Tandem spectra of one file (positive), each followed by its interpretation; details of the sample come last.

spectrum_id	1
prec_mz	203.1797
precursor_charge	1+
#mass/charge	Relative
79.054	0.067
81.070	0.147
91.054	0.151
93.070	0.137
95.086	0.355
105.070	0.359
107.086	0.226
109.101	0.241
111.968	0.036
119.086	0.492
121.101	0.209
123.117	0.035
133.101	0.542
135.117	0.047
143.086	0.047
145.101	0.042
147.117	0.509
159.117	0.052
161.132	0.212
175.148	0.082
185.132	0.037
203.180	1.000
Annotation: The ion is C15H23+. RT = 507 s.
Fragment ions: 79.054 = C6H7+; 81.070 = C6H9+; 91.054 = C7H7+; 93.070 = C7H9+; 95.086 = C7H11+; 105.070 = C8H9+ loss of C7H14; 107.086 = C8H11+ loss of C7H12; 109.101 = C8H13+ loss of C7H10; 119.086 = C9H11+ loss of C6H12; 145.101 = C11H13+ loss of C4H10; 147.117 = C11H15+ loss of C4H8; 159.117 = C12H15+ loss of C3H8; 161.132 = C12H17+ loss of C3H6; 175.148 = C13H19+ loss of C2H4; 203.180 = C15H23+ (precursor)

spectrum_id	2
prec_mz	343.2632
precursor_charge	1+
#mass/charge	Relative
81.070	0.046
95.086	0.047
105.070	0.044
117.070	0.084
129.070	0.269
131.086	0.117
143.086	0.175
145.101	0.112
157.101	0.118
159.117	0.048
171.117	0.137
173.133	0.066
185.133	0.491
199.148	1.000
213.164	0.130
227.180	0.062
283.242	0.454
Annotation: The ion is C23H35O2+. RT = 508 s.
Structure candidates for C23H38O4 [M+H-2H2O]+, most likely first: Meteneprost, C=C1CC(O)C(C=CC(O)C(C)(C)CCCC)C1CC=CCCCC(=O)O 11%; not listed 89%
Fragment ions: 81.070 = C6H9+; 95.086 = C7H11+; 105.070 = C8H9+; 117.070 = C9H9+; 129.070 = C10H9+; 131.086 = C10H11+; 143.086 = C11H11+; 145.101 = C11H13+; 157.101 = C12H13+; 159.117 = C12H15+; 171.117 = C13H15+; 173.133 = C13H17+; 185.133 = C14H17+; 199.148 = C15H19+; 213.164 = C16H21+; 227.180 = C17H23+; 283.242 = C21H31+ loss of C2H4O2

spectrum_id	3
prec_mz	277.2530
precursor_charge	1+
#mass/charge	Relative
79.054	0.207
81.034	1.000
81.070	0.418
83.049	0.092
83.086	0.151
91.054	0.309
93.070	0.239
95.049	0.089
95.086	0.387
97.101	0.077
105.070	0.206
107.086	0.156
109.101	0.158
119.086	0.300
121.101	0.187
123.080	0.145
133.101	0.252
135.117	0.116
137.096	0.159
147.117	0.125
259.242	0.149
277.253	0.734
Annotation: The ion is C19H33O+. RT = 509 s.
Fragment ions: 79.054 = C6H7+; 81.034 = C5H5O+; 81.070 = C6H9+; 83.049 = C5H7O+; 83.086 = C6H11+; 91.054 = C7H7+; 93.070 = C7H9+; 95.049 = C6H7O+; 95.086 = C7H11+; 97.101 = C7H13+; 105.070 = C8H9+; 107.086 = C8H11+; 109.101 = C8H13+; 119.086 = C9H11+; 123.080 = C8H11O+; 137.096 = C9H13O+; 147.117 = C11H15+; 259.242 = C19H31+ loss of H2O; 277.253 = C19H33O+ (precursor)

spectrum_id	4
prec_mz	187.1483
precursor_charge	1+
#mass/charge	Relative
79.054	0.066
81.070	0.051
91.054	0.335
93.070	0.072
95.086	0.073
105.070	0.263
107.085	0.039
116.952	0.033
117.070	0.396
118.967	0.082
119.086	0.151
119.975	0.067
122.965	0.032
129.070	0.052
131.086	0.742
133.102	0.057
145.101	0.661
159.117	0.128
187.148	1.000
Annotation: The ion is C14H19+. RT = 510 s.
Fragment ions: 79.054 = C6H7+; 81.070 = C6H9+; 91.054 = C7H7+ loss of C7H12; 93.070 = C7H9+ loss of C7H10; 95.086 = C7H11+ loss of C7H8; 105.070 = C8H9+ loss of C6H10; 107.085 = C8H11+ loss of C6H8; 117.070 = C9H9+ loss of C5H10; 119.086 = C9H11+ loss of C5H8; 129.070 = C10H9+ loss of C4H10; 131.086 = C10H11+ loss of C4H8; 145.101 = C11H13+ loss of C3H6; 159.117 = C12H15+ loss of C2H4; 187.148 = C14H19+ (precursor)

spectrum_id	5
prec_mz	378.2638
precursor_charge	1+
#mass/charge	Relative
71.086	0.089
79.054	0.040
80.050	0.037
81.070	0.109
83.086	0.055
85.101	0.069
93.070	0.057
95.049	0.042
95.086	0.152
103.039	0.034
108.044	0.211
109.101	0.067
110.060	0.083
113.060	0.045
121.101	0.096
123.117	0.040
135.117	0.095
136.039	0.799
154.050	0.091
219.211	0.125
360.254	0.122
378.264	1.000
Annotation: The ion is C22H36NO4+. Class: Benzene and substituted derivatives. RT = 510 s.
Fragment ions: 71.086 = C5H11+; 79.054 = C6H7+; 80.050 = C5H6N+; 81.070 = C6H9+; 83.086 = C6H11+; 85.101 = C6H13+; 93.070 = C7H9+; 95.049 = C6H7O+; 95.086 = C7H11+; 103.039 = C4H7O3+; 108.044 = C6H6NO+; 109.101 = C8H13+; 110.060 = C6H8NO+; 113.060 = C6H9O2+; 136.039 = C7H6NO2+; 154.050 = C7H8NO3+; 219.211 = C16H27+; 360.254 = C22H34NO3+ loss of H2O; 378.264 = C22H36NO4+ (precursor)

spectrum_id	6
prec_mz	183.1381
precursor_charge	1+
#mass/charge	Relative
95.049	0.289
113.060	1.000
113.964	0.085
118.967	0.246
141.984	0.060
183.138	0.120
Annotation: C11H19O2+; most likely C11H18O2 as [M+H]+. No structure assigned. RT = 511 s.
Fragment ions: 95.049 = C6H7O+ loss of C5H12O; 113.060 = C6H9O2+ loss of C5H10; 183.138 = C11H19O2+ (precursor)

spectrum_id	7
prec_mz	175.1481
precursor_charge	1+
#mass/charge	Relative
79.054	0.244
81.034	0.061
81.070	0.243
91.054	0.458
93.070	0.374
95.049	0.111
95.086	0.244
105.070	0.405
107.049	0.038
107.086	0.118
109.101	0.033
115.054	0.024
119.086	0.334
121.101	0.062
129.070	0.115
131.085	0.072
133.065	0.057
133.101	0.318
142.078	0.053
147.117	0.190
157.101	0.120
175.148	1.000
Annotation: The ion is C13H19+. RT = 511 s.
Fragment ions: 79.054 = C6H7+ loss of C7H12; 81.070 = C6H9+ loss of C7H10; 91.054 = C7H7+ loss of C6H12; 93.070 = C7H9+ loss of C6H10; 95.086 = C7H11+ loss of C6H8; 105.070 = C8H9+ loss of C5H10; 107.086 = C8H11+ loss of C5H8; 109.101 = C8H13+ loss of C5H6; 119.086 = C9H11+ loss of C4H8; 131.085 = C10H11+ loss of C3H8; 147.117 = C11H15+ loss of C2H4; 175.148 = C13H19+ (precursor)

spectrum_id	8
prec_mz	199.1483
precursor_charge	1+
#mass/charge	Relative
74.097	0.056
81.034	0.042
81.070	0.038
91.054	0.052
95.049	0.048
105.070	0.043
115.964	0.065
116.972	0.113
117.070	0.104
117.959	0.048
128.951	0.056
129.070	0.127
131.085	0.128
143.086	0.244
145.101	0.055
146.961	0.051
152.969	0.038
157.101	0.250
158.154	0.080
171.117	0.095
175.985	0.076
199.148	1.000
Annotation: The ion is C15H19+. RT = 512 s.
Fragment ions: 81.070 = C6H9+; 91.054 = C7H7+; 105.070 = C8H9+ loss of C7H10; 117.070 = C9H9+ loss of C6H10; 129.070 = C10H9+ loss of C5H10; 131.085 = C10H11+ loss of C5H8; 143.086 = C11H11+ loss of C4H8; 145.101 = C11H13+ loss of C4H6; 157.101 = C12H13+ loss of C3H6; 171.117 = C13H15+ loss of C2H4; 199.148 = C15H19+ (precursor)

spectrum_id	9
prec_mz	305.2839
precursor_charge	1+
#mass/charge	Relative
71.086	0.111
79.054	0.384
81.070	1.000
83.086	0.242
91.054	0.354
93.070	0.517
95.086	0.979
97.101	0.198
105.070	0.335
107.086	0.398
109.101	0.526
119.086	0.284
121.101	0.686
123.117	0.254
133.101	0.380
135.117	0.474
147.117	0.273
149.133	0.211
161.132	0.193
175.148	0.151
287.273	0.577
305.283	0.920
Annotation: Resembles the [M+H-H2O]+ spectrum of FA 18:2 (m/z 263.2369); the precursor differs by +C3H6. That gives C21H37O+. Most simply C3H6 more (longer chain), position undetermined. RT = 513 s.
Fragment ions: 79.054 = C6H7+; 81.070 = C6H9+; 83.086 = C6H11+; 91.054 = C7H7+; 93.070 = C7H9+; 95.086 = C7H11+; 97.101 = C7H13+; 105.070 = C8H9+; 107.086 = C8H11+; 109.101 = C8H13+; 119.086 = C9H11+; 147.117 = C11H15+; 149.133 = C11H17+; 161.132 = C12H17+; 175.148 = C13H19+; 287.273 = C21H35+ loss of H2O; 305.283 = C21H37O+ (precursor)

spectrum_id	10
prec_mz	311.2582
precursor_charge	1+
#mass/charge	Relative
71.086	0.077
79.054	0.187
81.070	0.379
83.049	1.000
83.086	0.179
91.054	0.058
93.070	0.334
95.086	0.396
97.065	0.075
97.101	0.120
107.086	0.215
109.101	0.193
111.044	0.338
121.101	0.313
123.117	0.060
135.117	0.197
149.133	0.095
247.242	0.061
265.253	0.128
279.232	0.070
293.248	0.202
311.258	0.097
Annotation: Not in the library, but it fragments like FA 20:2 offset by +1.9793 = +O -CH2. Ion C19H35O3+, neutral C19H34O3. Treat the relationship as a lead only. RT = 514 s.
Fragment ions: 79.054 = C6H7+; 81.070 = C6H9+; 83.049 = C5H7O+; 83.086 = C6H11+; 91.054 = C7H7+; 93.070 = C7H9+; 95.086 = C7H11+; 97.065 = C6H9O+; 97.101 = C7H13+; 107.086 = C8H11+; 109.101 = C8H13+; 111.044 = C6H7O2+; 149.133 = C11H17+; 293.248 = C19H33O2+ loss of H2O; 311.258 = C19H35O3+ (precursor)

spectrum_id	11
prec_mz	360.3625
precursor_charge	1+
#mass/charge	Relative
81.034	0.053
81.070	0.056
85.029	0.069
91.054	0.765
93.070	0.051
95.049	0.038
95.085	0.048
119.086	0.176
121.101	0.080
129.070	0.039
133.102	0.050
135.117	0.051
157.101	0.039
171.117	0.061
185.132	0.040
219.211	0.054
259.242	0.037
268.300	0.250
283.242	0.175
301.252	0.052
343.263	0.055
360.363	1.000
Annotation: [M]+ of C25H46N: Cetalkonium, CCCCCCCCCCCCCCCC[N+](C)(C)Cc1ccccc1, or an isomer much like it. Class: Benzene and substituted derivatives. RT = 514 s.
Structure candidates for C25H46N [M]+, most likely first: Cetalkonium, CCCCCCCCCCCCCCCC[N+](C)(C)Cc1ccccc1 100%; not listed 0%
Fragment ions: 81.070 = C6H9+; 91.054 = C7H7+; 93.070 = C7H9+; 95.085 = C7H11+; 119.086 = C9H11+; 219.211 = C16H27+; 259.242 = C19H31+; 268.300 = C18H38N+ loss of C7H8; 360.363 = C25H46N+ (precursor)

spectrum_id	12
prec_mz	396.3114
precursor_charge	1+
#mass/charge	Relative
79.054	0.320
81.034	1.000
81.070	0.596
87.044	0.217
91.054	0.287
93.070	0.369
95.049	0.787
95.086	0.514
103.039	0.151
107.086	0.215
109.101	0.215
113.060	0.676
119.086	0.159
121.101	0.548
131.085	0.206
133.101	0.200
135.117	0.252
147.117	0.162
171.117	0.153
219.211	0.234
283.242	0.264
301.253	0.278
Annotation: The ion is C23H42NO4+. RT = 514 s.
Fragment ions: 79.054 = C6H7+; 81.034 = C5H5O+; 81.070 = C6H9+; 87.044 = C4H7O2+; 91.054 = C7H7+; 93.070 = C7H9+; 95.049 = C6H7O+; 95.086 = C7H11+; 103.039 = C4H7O3+; 107.086 = C8H11+; 109.101 = C8H13+; 113.060 = C6H9O2+; 119.086 = C9H11+; 131.085 = C10H11+; 147.117 = C11H15+; 171.117 = C13H15+; 219.211 = C16H27+; 283.242 = C21H31+; 301.253 = C21H33O+ loss of C2H9NO3

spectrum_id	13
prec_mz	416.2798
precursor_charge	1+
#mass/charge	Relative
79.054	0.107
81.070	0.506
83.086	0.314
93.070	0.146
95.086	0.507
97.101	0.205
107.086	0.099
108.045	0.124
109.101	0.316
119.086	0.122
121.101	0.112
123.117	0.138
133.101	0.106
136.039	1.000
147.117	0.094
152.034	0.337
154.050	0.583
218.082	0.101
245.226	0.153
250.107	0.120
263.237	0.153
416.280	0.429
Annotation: C25H38NO4+; most likely C25H37NO4 as [M+H]+. No structure assigned. Class: Benzene and substituted derivatives. RT = 515 s.
Fragment ions: 79.054 = C6H7+; 81.070 = C6H9+; 83.086 = C6H11+; 93.070 = C7H9+; 95.086 = C7H11+; 97.101 = C7H13+; 107.086 = C8H11+; 108.045 = C6H6NO+; 109.101 = C8H13+; 119.086 = C9H11+; 136.039 = C7H6NO2+; 147.117 = C11H15+; 152.034 = C7H6NO3+; 154.050 = C7H8NO3+; 218.082 = C12H12NO3+; 245.226 = C18H29+; 250.107 = C13H16NO4+; 263.237 = C18H31O+; 416.280 = C25H38NO4+ (precursor)

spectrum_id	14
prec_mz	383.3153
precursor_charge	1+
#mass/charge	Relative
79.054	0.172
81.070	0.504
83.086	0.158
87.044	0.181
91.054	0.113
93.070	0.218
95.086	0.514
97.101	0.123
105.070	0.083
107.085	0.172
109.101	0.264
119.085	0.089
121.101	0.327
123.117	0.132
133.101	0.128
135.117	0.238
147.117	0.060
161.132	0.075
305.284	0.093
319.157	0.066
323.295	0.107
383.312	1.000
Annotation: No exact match. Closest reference: Avocadene 2-acetate, C=CCCCCCCCCCCCC(O)CC(CO)OC(C)=O ([M+H]+ 329.2686), shifted by +54.0470 (+C4H6). Likely C23H42O4, observed as [M+H]+. The link is tentative. RT = 516 s.
Fragment ions: 79.054 = C6H7+; 81.070 = C6H9+; 83.086 = C6H11+; 87.044 = C4H7O2+; 91.054 = C7H7+; 93.070 = C7H9+; 95.086 = C7H11+; 97.101 = C7H13+; 105.070 = C8H9+; 107.085 = C8H11+; 109.101 = C8H13+; 147.117 = C11H15+; 161.132 = C12H17+; 305.284 = C21H37O+ loss of C2H6O3; 323.295 = C21H39O2+ loss of C2H4O2; 383.312 = C23H43O4+ (precursor)

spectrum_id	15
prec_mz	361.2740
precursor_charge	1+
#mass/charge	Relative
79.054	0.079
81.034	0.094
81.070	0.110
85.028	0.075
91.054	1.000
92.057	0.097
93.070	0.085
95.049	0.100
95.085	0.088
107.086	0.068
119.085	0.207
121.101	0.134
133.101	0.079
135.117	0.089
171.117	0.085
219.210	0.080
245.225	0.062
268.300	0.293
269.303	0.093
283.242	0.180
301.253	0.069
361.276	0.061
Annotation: The ion is C23H37O3+. RT = 516 s.
Fragment ions: 79.054 = C6H7+; 81.034 = C5H5O+; 81.070 = C6H9+; 85.028 = C4H5O2+; 91.054 = C7H7+; 93.070 = C7H9+; 95.049 = C6H7O+; 95.085 = C7H11+; 107.086 = C8H11+; 119.085 = C9H11+; 171.117 = C13H15+; 219.210 = C16H27+; 283.242 = C21H31+ loss of C2H6O3; 301.253 = C21H33O+ loss of C2H4O2; 361.276 = C23H37O3+ (precursor)

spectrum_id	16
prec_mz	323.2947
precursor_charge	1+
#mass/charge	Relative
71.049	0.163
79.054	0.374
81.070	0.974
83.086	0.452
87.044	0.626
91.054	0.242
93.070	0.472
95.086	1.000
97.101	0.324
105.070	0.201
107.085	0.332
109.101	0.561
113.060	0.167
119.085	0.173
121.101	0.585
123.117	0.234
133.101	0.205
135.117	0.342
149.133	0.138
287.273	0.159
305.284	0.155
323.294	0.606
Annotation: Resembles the [M+H]+ spectrum of FA 20:2 (m/z 309.2788); the precursor differs by +CH2. That gives C21H38O2 ([M+H]+). Likely change: one more CH2 (methylated form or homolog). The scaffold is a hypothesis. RT = 517 s.
Fragment ions: 79.054 = C6H7+; 81.070 = C6H9+; 83.086 = C6H11+; 91.054 = C7H7+; 93.070 = C7H9+; 95.086 = C7H11+; 97.101 = C7H13+; 105.070 = C8H9+; 107.085 = C8H11+; 109.101 = C8H13+; 119.085 = C9H11+; 149.133 = C11H17+; 287.273 = C21H35+ loss of 2 H2O; 305.284 = C21H37O+ loss of H2O; 323.294 = C21H39O2+ (precursor)

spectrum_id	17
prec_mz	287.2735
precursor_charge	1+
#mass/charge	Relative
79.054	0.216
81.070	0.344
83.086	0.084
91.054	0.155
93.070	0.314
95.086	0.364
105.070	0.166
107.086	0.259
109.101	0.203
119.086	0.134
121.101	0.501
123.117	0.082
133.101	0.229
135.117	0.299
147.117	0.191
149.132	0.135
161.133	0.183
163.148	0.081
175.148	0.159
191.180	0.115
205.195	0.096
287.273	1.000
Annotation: The ion is C21H35+. RT = 517 s.
Fragment ions: 79.054 = C6H7+; 81.070 = C6H9+; 83.086 = C6H11+; 91.054 = C7H7+; 93.070 = C7H9+; 95.086 = C7H11+; 105.070 = C8H9+; 107.086 = C8H11+; 109.101 = C8H13+; 119.086 = C9H11+; 147.117 = C11H15+; 149.132 = C11H17+; 161.133 = C12H17+; 163.148 = C12H19+; 175.148 = C13H19+; 191.180 = C14H23+ loss of C7H12; 205.195 = C15H25+ loss of C6H10; 287.273 = C21H35+ (precursor)

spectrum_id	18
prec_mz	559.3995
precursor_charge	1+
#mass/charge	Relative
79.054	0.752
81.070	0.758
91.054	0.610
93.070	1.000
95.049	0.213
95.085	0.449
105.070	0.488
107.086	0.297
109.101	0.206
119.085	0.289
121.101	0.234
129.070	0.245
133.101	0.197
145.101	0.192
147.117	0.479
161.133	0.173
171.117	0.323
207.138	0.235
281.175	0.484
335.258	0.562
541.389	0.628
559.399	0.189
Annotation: Tentative composition C34H55O6+. RT = 518 s.
Fragment ions: 79.054 = C6H7+; 81.070 = C6H9+; 91.054 = C7H7+; 93.070 = C7H9+; 95.049 = C6H7O+; 95.085 = C7H11+; 105.070 = C8H9+; 107.086 = C8H11+; 109.101 = C8H13+; 119.085 = C9H11+; 129.070 = C10H9+; 145.101 = C11H13+; 147.117 = C11H15+; 161.133 = C12H17+; 171.117 = C13H15+; 207.138 = C13H19O2+; 281.175 = C16H25O4+; 335.258 = C21H35O3+; 541.389 = C34H53O5+ loss of H2O; 559.399 = C34H55O6+ (precursor)

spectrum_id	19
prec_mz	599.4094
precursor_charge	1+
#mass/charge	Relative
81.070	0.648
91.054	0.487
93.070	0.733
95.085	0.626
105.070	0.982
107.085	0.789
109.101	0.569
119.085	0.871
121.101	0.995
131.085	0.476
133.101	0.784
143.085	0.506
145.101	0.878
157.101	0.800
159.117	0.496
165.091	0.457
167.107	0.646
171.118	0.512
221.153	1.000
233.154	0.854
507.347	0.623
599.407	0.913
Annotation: The ion is C40H55O4+. Class: Prenol lipids. RT = 518 s.
Fragment ions: 81.070 = C6H9+; 91.054 = C7H7+; 93.070 = C7H9+; 95.085 = C7H11+; 105.070 = C8H9+; 107.085 = C8H11+; 109.101 = C8H13+; 119.085 = C9H11+; 131.085 = C10H11+; 143.085 = C11H11+; 145.101 = C11H13+; 157.101 = C12H13+; 159.117 = C12H15+; 165.091 = C10H13O2+; 167.107 = C10H15O2+; 171.118 = C13H15+; 221.153 = C14H21O2+; 233.154 = C15H21O2+; 507.347 = C33H47O4+ loss of C7H8; 599.407 = C40H55O4+ (precursor)

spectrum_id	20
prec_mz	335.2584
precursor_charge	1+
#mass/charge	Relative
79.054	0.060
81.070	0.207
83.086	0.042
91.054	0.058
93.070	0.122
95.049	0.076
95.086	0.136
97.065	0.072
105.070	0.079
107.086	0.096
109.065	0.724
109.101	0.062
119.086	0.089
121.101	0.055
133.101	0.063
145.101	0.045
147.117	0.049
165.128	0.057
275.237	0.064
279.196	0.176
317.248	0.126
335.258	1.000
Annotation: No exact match. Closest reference: FA 18:3 methyl ester ([M+H]+ 293.2475), shifted by +42.0106 (+C2H2O). So [M+H]+ of C21H34O3. The scaffold is a hypothesis. Possibly an in-source product of scan 18. RT = 520 s.
Fragment ions: 79.054 = C6H7+; 81.070 = C6H9+; 83.086 = C6H11+; 91.054 = C7H7+; 93.070 = C7H9+; 95.049 = C6H7O+; 95.086 = C7H11+; 97.065 = C6H9O+; 105.070 = C8H9+; 107.086 = C8H11+; 109.065 = C7H9O+; 109.101 = C8H13+; 119.086 = C9H11+; 145.101 = C11H13+; 147.117 = C11H15+; 165.128 = C11H17O+; 335.258 = C21H35O3+ (precursor)

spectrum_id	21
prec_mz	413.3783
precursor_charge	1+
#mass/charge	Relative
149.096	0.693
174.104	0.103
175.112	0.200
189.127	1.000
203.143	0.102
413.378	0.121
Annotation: The ion is C29H49O+. RT = 520 s.
Fragment ions: 149.096 = C10H13O+; 174.104 = C12H14O+•; 175.112 = C12H15O+; 189.127 = C13H17O+; 203.143 = C14H19O+; 413.378 = C29H49O+ (precursor)

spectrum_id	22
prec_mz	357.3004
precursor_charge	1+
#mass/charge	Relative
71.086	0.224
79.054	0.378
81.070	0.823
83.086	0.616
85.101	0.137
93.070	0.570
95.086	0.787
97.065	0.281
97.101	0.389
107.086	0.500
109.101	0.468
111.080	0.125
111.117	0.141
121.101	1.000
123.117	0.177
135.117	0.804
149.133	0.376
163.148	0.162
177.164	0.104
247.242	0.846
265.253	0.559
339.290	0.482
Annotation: Lipid MG 18:1 (C21H40O4, [M+H]+); chains and positions are not fixed. RT = 523 s.
Fragment ions: 71.086 = C5H11+; 79.054 = C6H7+; 81.070 = C6H9+; 83.086 = C6H11+; 85.101 = C6H13+; 93.070 = C7H9+; 95.086 = C7H11+; 97.065 = C6H9O+; 97.101 = C7H13+; 107.086 = C8H11+; 109.101 = C8H13+; 111.080 = C7H11O+; 111.117 = C8H15+; 149.133 = C11H17+; 163.148 = C12H19+; 177.164 = C13H21+; 247.242 = C18H31+; 265.253 = C18H33O+ loss of C3H8O3; 339.290 = C21H39O3+ loss of H2O

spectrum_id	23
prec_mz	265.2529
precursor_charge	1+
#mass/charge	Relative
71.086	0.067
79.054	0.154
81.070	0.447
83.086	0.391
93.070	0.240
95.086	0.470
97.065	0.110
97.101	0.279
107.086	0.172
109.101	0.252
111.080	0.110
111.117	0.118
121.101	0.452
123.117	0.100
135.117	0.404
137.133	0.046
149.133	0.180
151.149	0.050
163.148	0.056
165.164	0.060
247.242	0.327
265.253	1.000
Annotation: The ion is C18H33O+. Class: Fatty Acyls. RT = 523 s.
Fragment ions: 71.086 = C5H11+; 79.054 = C6H7+; 81.070 = C6H9+; 83.086 = C6H11+; 93.070 = C7H9+; 95.086 = C7H11+; 97.065 = C6H9O+; 97.101 = C7H13+; 107.086 = C8H11+; 109.101 = C8H13+; 111.080 = C7H11O+; 111.117 = C8H15+; 137.133 = C10H17+; 149.133 = C11H17+; 151.149 = C11H19+; 163.148 = C12H19+; 165.164 = C12H21+; 247.242 = C18H31+ loss of H2O; 265.253 = C18H33O+ (precursor)

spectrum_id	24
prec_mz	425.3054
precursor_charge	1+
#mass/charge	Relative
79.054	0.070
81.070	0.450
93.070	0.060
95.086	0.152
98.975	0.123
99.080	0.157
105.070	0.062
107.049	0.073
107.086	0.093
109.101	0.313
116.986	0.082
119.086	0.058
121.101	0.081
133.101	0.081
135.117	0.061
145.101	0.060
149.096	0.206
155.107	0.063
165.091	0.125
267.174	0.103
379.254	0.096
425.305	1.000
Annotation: The ion is C28H41O3+. Class: Steroids and steroid derivatives. RT = 523 s.
Fragment ions: 79.054 = C6H7+; 81.070 = C6H9+; 93.070 = C7H9+; 95.086 = C7H11+; 99.080 = C6H11O+; 105.070 = C8H9+; 107.049 = C7H7O+; 107.086 = C8H11+; 109.101 = C8H13+; 119.086 = C9H11+; 145.101 = C11H13+; 149.096 = C10H13O+; 155.107 = C9H15O2+; 165.091 = C10H13O2+; 267.174 = C19H23O+; 425.305 = C28H41O3+ (precursor)

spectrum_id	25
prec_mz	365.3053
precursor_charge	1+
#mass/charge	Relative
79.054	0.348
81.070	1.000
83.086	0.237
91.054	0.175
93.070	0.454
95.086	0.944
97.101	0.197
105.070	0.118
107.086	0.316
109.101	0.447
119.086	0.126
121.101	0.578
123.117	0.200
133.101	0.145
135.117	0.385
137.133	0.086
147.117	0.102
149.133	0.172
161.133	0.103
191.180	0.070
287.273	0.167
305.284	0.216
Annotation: The ion is C23H41O3+. RT = 525 s.
Fragment ions: 79.054 = C6H7+; 81.070 = C6H9+; 83.086 = C6H11+; 91.054 = C7H7+; 93.070 = C7H9+; 95.086 = C7H11+; 97.101 = C7H13+; 105.070 = C8H9+; 107.086 = C8H11+; 109.101 = C8H13+; 119.086 = C9H11+; 137.133 = C10H17+; 147.117 = C11H15+; 149.133 = C11H17+; 161.133 = C12H17+; 191.180 = C14H23+; 287.273 = C21H35+ loss of C2H6O3; 305.284 = C21H37O+ loss of C2H4O2

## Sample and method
Listed for the study as a whole: Homo sapiens, Solanum lycopersicum
Acquired on: Q Exactive
Extract: 70/30 methanol/water, SPE
Material: mixture of extracts
Method: C18-RTshift chromatography, positive mode, Q Exactive
Group: mixture percent fecal 1_fecal 2_tomato_serum: 40_20_20_20
Study: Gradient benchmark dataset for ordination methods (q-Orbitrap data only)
